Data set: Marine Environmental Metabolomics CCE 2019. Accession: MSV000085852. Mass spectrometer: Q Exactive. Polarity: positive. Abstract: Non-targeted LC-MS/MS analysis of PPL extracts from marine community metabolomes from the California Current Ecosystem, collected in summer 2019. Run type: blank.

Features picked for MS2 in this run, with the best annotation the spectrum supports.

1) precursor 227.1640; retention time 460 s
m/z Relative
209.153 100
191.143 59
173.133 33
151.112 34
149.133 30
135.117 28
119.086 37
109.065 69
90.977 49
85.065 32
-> Level 3: related to the [M+H]+ ion of 7-methylidene-10-oxo-4-propan-2-ylundec-5-enoic acid, C=C(C=CC(CCC(=O)O)C(C)C)CCC(C)=O, with -C2H2 (-26.0157 Da). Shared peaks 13, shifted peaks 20. That gives C13H22O3 ([M+H]+). Treat the relationship as a lead only.
Peak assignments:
  85.065 C5H9O+
  109.065 C7H9O+
  119.086 C9H11+
  135.117 C10H15+
  149.133 C11H17+
  151.112 C10H15O+
  173.133 C13H17+
  191.143 C13H19O+
  209.153 C13H21O2+

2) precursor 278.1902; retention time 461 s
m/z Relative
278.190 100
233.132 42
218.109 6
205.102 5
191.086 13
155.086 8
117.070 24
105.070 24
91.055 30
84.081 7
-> Composition C20H24N+; not identified further. (p = 1.00).
Peak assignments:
  84.081 C5H10N+
  91.055 C7H7+
  105.070 C8H9+
  117.070 C9H9+
  155.086 C12H11+
  191.086 C15H11+
  205.102 C16H13+
  218.109 C17H14+•
  233.132 C18H17+
  278.190 C20H24N+ (precursor)

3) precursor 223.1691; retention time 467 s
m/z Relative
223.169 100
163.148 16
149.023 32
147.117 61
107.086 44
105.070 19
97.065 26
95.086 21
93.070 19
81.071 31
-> Composition C14H23O2+; not identified further. (p = 1.00).
Peak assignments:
  81.071 C6H9+
  93.070 C7H9+
  95.086 C7H11+
  97.065 C6H9O+
  105.070 C8H9+
  107.086 C8H11+
  147.117 C11H15+
  163.148 C12H19+
  223.169 C14H23O2+ (precursor)

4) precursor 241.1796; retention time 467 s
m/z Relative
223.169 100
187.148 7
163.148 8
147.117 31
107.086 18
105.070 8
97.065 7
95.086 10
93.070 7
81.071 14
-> Ion C14H25O3+, likely [M+H]+ of C14H24O3; structure open. (p = 0.94).
Peak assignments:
  81.071 C6H9+
  93.070 C7H9+
  95.086 C7H11+
  97.065 C6H9O+
  105.070 C8H9+
  107.086 C8H11+
  147.117 C11H15+
  163.148 C12H19+
  187.148 C14H19+
  223.169 C14H23O2+

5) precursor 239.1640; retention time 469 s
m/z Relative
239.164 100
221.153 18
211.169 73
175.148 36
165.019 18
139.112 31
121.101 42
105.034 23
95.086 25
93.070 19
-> Composition C14H23O3+; not identified further. (p = 0.99).
Peak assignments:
  93.070 C7H9+
  95.086 C7H11+
  105.034 C7H5O+
  121.101 C9H13+
  139.112 C9H15O+
  175.148 C13H19+
  211.169 C13H23O2+
  221.153 C14H21O2+
  239.164 C14H23O3+ (precursor)

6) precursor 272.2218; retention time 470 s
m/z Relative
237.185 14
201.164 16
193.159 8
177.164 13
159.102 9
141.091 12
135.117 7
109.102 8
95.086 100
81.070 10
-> Ion C15H30NO3+, likely [M+NH4]+ of C15H26O3; structure open. (p = 0.91).
Peak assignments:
  81.070 C6H9+
  95.086 C7H11+
  109.102 C8H13+
  135.117 C10H15+
  141.091 C8H13O2+
  159.102 C8H15O3+
  177.164 C13H21+
  193.159 C13H21O+
  201.164 C15H21+
  237.185 C15H25O2+

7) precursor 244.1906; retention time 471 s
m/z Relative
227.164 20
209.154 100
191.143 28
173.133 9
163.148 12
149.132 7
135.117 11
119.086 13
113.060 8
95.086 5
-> Ion C13H26NO3+, likely [M+NH4]+ of C13H22O3; structure open. (p = 0.98).
Peak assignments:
  95.086 C7H11+
  113.060 C6H9O2+
  119.086 C9H11+
  135.117 C10H15+
  149.132 C11H17+
  163.148 C12H19+
  173.133 C13H17+
  191.143 C13H19O+
  209.154 C13H21O2+
  227.164 C13H23O3+

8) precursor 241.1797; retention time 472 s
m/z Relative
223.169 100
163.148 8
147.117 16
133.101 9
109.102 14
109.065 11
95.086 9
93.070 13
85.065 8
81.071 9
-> Level 3: related to FA 18:2;O, with -C4H8 (-56.0626 Da). (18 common, 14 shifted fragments) So [M+H]+ of C14H24O3. Most simply C4H8 fewer (shorter chain), position undetermined. The scaffold is a hypothesis.
Peak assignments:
  81.071 C6H9+
  93.070 C7H9+
  95.086 C7H11+
  109.065 C7H9O+
  109.102 C8H13+
  147.117 C11H15+
  163.148 C12H19+
  223.169 C14H23O2+

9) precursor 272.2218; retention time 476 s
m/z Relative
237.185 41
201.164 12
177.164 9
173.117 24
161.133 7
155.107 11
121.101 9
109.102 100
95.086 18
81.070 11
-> Ion C15H30NO3+, likely [M+NH4]+ of C15H26O3; structure open. (p = 0.92).
Peak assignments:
  81.070 C6H9+
  95.086 C7H11+
  109.102 C8H13+
  121.101 C9H13+
  155.107 C9H15O2+
  161.133 C12H17+
  173.117 C9H17O3+
  177.164 C13H21+
  201.164 C15H21+
  237.185 C15H25O2+

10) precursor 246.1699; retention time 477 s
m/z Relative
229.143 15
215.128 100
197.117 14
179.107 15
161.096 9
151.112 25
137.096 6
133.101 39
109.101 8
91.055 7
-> Ion C12H24NO4+, likely [M+NH4]+ of C12H20O4; structure open. (p = 0.99).
Chance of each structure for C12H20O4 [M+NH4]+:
  COC(=O)CCCCCCC1CCC(=O)O1 (in silico) 6%
  not listed 94%
Peak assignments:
  91.055 C7H7+
  109.101 C8H13+
  133.101 C10H13+
  137.096 C9H13O+
  151.112 C10H15O+
  161.096 C11H13O+
  179.107 C11H15O2+
  197.117 C11H17O3+
  215.128 C11H19O4+
  229.143 C12H21O4+

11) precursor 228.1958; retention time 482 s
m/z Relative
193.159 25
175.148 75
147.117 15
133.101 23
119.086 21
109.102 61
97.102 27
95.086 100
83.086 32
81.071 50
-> Composition C13H26NO2+; not identified further. Likely class: Fatty Acyls. (p = 1.00).
Peak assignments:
  81.071 C6H9+
  83.086 C6H11+
  95.086 C7H11+
  97.102 C7H13+
  109.102 C8H13+
  119.086 C9H11+
  133.101 C10H13+
  147.117 C11H15+
  175.148 C13H19+
  193.159 C13H21O+

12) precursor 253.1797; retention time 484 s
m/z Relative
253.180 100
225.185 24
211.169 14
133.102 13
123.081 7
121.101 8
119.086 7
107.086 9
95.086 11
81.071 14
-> Composition C15H25O3+; not identified further. (p = 1.00).
Peak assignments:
  81.071 C6H9+
  95.086 C7H11+
  107.086 C8H11+
  119.086 C9H11+
  121.101 C9H13+
  123.081 C8H11O+
  133.102 C10H13+
  211.169 C13H23O2+
  225.185 C14H25O2+
  253.180 C15H25O3+ (precursor)

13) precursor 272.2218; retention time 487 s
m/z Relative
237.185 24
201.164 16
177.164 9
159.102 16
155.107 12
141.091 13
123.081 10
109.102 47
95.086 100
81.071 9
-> Ion C15H30NO3+, likely [M+NH4]+ of C15H26O3; structure open. (p = 0.94).
Peak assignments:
  81.071 C6H9+
  95.086 C7H11+
  109.102 C8H13+
  123.081 C8H11O+
  141.091 C8H13O2+
  155.107 C9H15O2+
  159.102 C8H15O3+
  177.164 C13H21+
  201.164 C15H21+

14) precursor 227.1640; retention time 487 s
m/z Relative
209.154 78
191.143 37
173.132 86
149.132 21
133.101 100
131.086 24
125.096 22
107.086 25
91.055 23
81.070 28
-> Composition C13H23O3+; not identified further. (p = 1.00).
Peak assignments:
  81.070 C6H9+
  91.055 C7H7+
  107.086 C8H11+
  125.096 C8H13O+
  131.086 C10H11+
  133.101 C10H13+
  149.132 C11H17+
  173.132 C13H17+
  191.143 C13H19O+
  209.154 C13H21O2+

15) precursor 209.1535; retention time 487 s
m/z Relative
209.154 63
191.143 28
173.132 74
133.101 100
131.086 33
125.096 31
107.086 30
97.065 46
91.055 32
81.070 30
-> Composition C13H21O2+; not identified further. May be an in-source fragment. (p = 1.00) Possibly an in-source product of 14.
Peak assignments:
  81.070 C6H9+
  91.055 C7H7+
  97.065 C6H9O+
  107.086 C8H11+
  125.096 C8H13O+
  131.086 C10H11+
  133.101 C10H13+
  173.132 C13H17+
  191.143 C13H19O+
  209.154 C13H21O2+ (precursor)

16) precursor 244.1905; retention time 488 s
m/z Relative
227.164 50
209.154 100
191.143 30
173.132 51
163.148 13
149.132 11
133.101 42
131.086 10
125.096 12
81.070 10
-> Ion C13H26NO3+, likely [M+NH4]+ of C13H22O3; structure open. (p = 0.96).
Chance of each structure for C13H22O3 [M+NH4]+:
  tridecane-2,7,12-trione, CC(=O)CCCCC(=O)CCCCC(C)=O 28%
  not listed 72%
Peak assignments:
  81.070 C6H9+
  125.096 C8H13O+
  131.086 C10H11+
  133.101 C10H13+
  149.132 C11H17+
  163.148 C12H19+
  173.132 C13H17+
  191.143 C13H19O+
  209.154 C13H21O2+
  227.164 C13H23O3+

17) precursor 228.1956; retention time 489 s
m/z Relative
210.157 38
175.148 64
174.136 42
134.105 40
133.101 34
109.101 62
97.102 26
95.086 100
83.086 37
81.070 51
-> Composition C13H26NO2+; not identified further. (p = 1.00).
Peak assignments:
  81.070 C6H9+
  83.086 C6H11+
  95.086 C7H11+
  97.102 C7H13+
  109.101 C8H13+
  133.101 C10H13+
  175.148 C13H19+

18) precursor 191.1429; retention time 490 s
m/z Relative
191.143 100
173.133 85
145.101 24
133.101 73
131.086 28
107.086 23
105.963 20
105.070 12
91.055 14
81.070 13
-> Composition C13H19O+; not identified further. (p = 1.00).
Peak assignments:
  81.070 C6H9+
  91.055 C7H7+
  105.070 C8H9+
  107.086 C8H11+
  131.086 C10H11+
  133.101 C10H13+
  145.101 C11H13+
  173.133 C13H17+
  191.143 C13H19O+ (precursor)

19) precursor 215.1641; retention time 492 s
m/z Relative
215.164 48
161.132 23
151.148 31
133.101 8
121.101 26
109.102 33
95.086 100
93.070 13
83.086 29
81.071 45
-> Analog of 3-Hydroxydecanoic acid (CCCCCCCC(O)CC(=O)O); mass difference +26.0157, +C2H2. 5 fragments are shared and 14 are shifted. That gives C12H22O3 ([M+H]+). Likely change: C2H2 more (two carbons and a double bond). The link is tentative.
Peak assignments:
  81.071 C6H9+
  83.086 C6H11+
  93.070 C7H9+
  95.086 C7H11+
  109.102 C8H13+
  121.101 C9H13+
  133.101 C10H13+
  161.132 C12H17+
  215.164 C12H23O3+ (precursor)

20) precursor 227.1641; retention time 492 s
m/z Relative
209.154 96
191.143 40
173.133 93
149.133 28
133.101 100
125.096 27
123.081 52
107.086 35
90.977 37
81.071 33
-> Composition C13H23O3+; not identified further. (p = 1.00).
Peak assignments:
  81.071 C6H9+
  107.086 C8H11+
  123.081 C8H11O+
  125.096 C8H13O+
  133.101 C10H13+
  149.133 C11H17+
  173.133 C13H17+
  191.143 C13H19O+
  209.154 C13H21O2+

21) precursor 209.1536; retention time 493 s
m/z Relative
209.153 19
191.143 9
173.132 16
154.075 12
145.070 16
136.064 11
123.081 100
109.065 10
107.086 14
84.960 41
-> Composition C13H21O2+; not identified further. (p = 0.99).
Peak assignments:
  107.086 C8H11+
  109.065 C7H9O+
  123.081 C8H11O+
  173.132 C13H17+
  191.143 C13H19O+
  209.153 C13H21O2+ (precursor)

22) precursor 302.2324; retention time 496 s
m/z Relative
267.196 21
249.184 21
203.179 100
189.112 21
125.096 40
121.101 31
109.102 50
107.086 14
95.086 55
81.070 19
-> Ion C16H32NO4+, likely [M+NH4]+ of C16H28O4; structure open. (p = 0.94).
Peak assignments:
  81.070 C6H9+
  95.086 C7H11+
  107.086 C8H11+
  109.102 C8H13+
  121.101 C9H13+
  125.096 C8H13O+
  189.112 C9H17O4+
  203.179 C15H23+
  267.196 C16H27O3+

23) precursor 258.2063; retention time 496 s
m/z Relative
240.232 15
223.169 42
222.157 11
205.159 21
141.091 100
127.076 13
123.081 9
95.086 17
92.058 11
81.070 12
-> Ion C14H28NO3+, likely [M+NH4]+ of C14H24O3; structure open. (p = 0.94).
Peak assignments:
  81.070 C6H9+
  95.086 C7H11+
  123.081 C8H11O+
  127.076 C7H11O2+
  141.091 C8H13O2+
  205.159 C14H21O+
  223.169 C14H23O2+

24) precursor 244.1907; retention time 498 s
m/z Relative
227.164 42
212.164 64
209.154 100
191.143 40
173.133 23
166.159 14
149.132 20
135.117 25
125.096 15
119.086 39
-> Composition C13H26NO3+; not identified further. (p = 1.00).
Peak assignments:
  119.086 C9H11+
  125.096 C8H13O+
  135.117 C10H15+
  149.132 C11H17+
  166.159 C11H20N+
  173.133 C13H17+
  191.143 C13H19O+
  209.154 C13H21O2+
  212.164 C12H22NO2+
  227.164 C13H23O3+

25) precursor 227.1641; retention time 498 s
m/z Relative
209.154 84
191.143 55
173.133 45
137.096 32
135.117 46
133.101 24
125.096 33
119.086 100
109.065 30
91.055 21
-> Composition C13H23O3+; not identified further. (p = 1.00).
Peak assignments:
  91.055 C7H7+
  109.065 C7H9O+
  119.086 C9H11+
  125.096 C8H13O+
  133.101 C10H13+
  135.117 C10H15+
  137.096 C9H13O+
  173.133 C13H17+
  191.143 C13H19O+
  209.154 C13H21O2+

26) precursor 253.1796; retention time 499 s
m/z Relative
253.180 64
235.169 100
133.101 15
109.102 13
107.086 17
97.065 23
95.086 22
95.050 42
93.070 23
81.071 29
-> Composition C15H25O3+; not identified further. (p = 1.00).
Peak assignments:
  81.071 C6H9+
  93.070 C7H9+
  95.050 C6H7O+
  95.086 C7H11+
  97.065 C6H9O+
  107.086 C8H11+
  109.102 C8H13+
  133.101 C10H13+
  235.169 C15H23O2+
  253.180 C15H25O3+ (precursor)

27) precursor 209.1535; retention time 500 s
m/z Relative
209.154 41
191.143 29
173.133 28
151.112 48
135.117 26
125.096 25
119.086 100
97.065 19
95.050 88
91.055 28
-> Composition C13H21O2+; not identified further. (p = 1.00).
Peak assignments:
  91.055 C7H7+
  95.050 C6H7O+
  97.065 C6H9O+
  119.086 C9H11+
  125.096 C8H13O+
  135.117 C10H15+
  151.112 C10H15O+
  173.133 C13H17+
  191.143 C13H19O+
  209.154 C13H21O2+ (precursor)

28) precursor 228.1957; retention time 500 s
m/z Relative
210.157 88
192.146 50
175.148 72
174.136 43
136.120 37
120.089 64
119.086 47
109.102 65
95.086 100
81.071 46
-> Composition C13H26NO2+; not identified further. (p = 1.00).
Peak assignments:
  81.071 C6H9+
  95.086 C7H11+
  109.102 C8H13+
  119.086 C9H11+
  175.148 C13H19+

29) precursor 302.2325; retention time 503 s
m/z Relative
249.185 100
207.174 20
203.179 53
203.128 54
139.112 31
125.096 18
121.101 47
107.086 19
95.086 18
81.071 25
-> Ion C16H32NO4+, likely [M+NH4]+ of C16H28O4; structure open. (p = 0.98).
Peak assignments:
  81.071 C6H9+
  95.086 C7H11+
  107.086 C8H11+
  121.101 C9H13+
  125.096 C8H13O+
  139.112 C9H15O+
  203.128 C10H19O4+
  203.179 C15H23+
  207.174 C14H23O+
  249.185 C16H25O2+

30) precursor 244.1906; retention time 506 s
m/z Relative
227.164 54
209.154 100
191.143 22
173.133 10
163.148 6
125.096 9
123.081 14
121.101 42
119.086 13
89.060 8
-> Ion C13H26NO3+, likely [M+NH4]+ of C13H22O3; structure open. (p = 0.94).
Peak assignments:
  119.086 C9H11+
  121.101 C9H13+
  123.081 C8H11O+
  125.096 C8H13O+
  163.148 C12H19+
  173.133 C13H17+
  191.143 C13H19O+
  209.154 C13H21O2+
  227.164 C13H23O3+
